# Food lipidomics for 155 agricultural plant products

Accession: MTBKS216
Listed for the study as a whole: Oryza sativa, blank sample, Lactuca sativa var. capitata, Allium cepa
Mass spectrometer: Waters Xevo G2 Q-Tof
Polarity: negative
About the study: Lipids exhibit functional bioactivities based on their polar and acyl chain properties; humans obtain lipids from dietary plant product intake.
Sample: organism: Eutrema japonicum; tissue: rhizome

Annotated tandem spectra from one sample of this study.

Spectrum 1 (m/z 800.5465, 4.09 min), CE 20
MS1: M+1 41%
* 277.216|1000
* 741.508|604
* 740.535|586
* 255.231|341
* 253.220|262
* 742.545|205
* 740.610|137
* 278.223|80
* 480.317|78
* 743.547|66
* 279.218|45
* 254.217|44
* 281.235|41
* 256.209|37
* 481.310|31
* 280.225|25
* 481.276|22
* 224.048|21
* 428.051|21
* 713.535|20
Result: [M+HCOO]- of PC 34:3, C42H78NO8P.
Peak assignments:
253.220 C16H29O2-
255.231 C16H31O2-
741.508 C41H74O9P-

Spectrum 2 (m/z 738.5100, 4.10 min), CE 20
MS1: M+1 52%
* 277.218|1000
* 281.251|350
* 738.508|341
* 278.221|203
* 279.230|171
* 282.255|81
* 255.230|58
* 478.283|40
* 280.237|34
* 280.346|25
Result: phosphatidylethanolamine; PE 36:4; C41H74NO8P; [M-H]-. Sum composition; the individual chains are not resolved.
Peak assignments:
281.251 C18H33O2-
738.508 C41H73NO8P- precursor

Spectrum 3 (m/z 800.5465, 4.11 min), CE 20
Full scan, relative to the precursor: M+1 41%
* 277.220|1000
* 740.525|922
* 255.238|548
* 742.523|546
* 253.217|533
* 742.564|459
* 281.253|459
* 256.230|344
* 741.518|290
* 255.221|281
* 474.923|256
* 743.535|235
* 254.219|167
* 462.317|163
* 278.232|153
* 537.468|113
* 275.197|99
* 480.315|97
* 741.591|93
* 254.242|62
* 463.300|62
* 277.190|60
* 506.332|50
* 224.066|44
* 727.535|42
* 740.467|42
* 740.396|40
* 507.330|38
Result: Composition C43H79NO10P-; not identified further.
Peak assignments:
253.217 C16H29O2-
256.230 C15H30NO2-
278.232 C14H32NO4-
462.317 C27H45NO3P-
463.300 C27H44O4P-
740.525 C41H75NO8P-

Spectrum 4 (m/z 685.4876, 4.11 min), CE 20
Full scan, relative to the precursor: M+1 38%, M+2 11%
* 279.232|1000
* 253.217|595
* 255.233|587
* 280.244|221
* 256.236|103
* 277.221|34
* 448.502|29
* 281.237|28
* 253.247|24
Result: Level 3: C38H71O8P | [M-H]- | *OCC(COP(=O)(O)OC)O* with * = 2 chains, 34:2 in total or isomer. Sum composition; the individual chains are not resolved.
Peak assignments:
255.233 C16H31O2-
279.232 C18H31O2-

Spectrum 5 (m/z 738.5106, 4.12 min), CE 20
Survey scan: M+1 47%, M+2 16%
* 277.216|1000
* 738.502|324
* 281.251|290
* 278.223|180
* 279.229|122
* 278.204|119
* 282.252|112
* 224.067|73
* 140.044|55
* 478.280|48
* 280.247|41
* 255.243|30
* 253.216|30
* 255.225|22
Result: phosphatidylethanolamine; PE 36:4; C41H74NO8P; [M-H]-.
Peak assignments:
224.067 C7H15NO5P-
281.251 C18H33O2-
738.502 C41H73NO8P- precursor
